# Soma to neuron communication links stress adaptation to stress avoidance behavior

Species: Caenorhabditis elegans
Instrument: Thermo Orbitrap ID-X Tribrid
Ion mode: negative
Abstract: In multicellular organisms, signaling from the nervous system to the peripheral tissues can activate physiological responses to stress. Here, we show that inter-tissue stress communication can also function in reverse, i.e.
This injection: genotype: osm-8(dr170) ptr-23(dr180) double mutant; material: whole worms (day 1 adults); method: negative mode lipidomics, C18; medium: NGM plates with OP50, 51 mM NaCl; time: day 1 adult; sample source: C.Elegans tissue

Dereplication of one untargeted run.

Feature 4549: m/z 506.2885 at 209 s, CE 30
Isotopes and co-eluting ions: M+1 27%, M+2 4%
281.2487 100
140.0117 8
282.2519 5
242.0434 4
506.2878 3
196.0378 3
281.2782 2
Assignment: Ion C24H45NO8P-, likely [M-H]- of C24H46NO8P; structure open. Estimated probability 0.99.
Peaks: 140.0117 C2H7NO4P- | 242.0434 C6H13NO7P- | 281.2487 C18H33O2- | 506.2878 C24H45NO8P- precursor
Candidates for C24H46NO8P [M-H]-, with the chance of each: CCCCCCCCC=CCCCCCCCC(=O)OCC(COP(=O)(O)OCCN)OC=O (in silico): 15% | CCCCCCCCC=CCCCCCCCC(=O)OC(COC=O)COP(=O)(O)OCCN (in silico): 8% | none of these: 77%

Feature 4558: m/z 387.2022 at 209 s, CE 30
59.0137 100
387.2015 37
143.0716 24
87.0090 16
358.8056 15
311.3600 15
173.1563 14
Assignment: The ion is C19H31O8-. Estimated probability 0.99.
Peaks: 59.0137 C2H3O2- | 87.0090 C3H3O3- | 143.0716 C7H11O3- | 387.2015 C19H31O8- precursor

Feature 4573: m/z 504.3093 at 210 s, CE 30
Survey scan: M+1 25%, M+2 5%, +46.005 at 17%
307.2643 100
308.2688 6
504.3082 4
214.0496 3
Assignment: LPE 20:2, C25H48NO7P, [M-H]-; lysophosphatidylethanolamine by its class-specific fragments.
Peaks: 307.2643 C20H35O2- (loss of C5H12NO5P) | 504.3082 C25H47NO7P- precursor

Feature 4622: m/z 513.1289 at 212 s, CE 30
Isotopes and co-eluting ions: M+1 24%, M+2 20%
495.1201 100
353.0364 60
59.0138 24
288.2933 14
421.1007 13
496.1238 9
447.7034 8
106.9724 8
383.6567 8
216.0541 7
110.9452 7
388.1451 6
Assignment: C22H22FN8O2S2- fits the precursor and fragments; [M-H]- of C22H23FN8O2S2. Structure not assigned.
Peaks: 59.0138 C2H3O2- | 421.1007 C19H14FN8OS- (loss of C3H8OS) | 495.1201 C22H20FN8OS2- (loss of H2O)

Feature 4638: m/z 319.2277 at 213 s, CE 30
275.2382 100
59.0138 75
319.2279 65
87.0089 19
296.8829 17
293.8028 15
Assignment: Ion C20H31O3-, likely [M-H]- of C20H32O3; structure open. Estimated probability 0.94.
Peaks: 59.0138 C2H3O2- | 87.0089 C3H3O3- | 275.2382 C19H31O- (loss of CO2) | 319.2279 C20H31O3- precursor

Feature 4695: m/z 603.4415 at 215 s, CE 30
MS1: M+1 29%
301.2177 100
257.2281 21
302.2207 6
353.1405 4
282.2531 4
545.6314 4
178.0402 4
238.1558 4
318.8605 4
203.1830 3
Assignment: The ion is C40H59O4-. This ion alone may not settle the call. Estimated probability 0.97.
Peaks: 257.2281 C19H29- | 301.2177 C20H29O2-

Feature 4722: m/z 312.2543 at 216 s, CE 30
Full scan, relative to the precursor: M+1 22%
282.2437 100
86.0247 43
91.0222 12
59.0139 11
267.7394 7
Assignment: The ion is C18H34NO3-. Estimated probability 0.90.
Peaks: 59.0139 C2H3O2- | 86.0247 C3H4NO2- | 282.2437 C17H32NO2- (loss of CH2O)

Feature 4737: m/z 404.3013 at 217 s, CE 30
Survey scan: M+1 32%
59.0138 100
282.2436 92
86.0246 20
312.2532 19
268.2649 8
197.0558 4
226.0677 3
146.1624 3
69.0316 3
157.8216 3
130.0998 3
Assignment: The ion is C21H42NO6-. This ion alone may not settle the call. Estimated probability 0.97.
Peaks: 59.0138 C2H3O2- | 86.0246 C3H4NO2- | 268.2649 C17H34NO- (loss of C4H8O5) | 282.2436 C17H32NO2- (loss of C4H10O4)
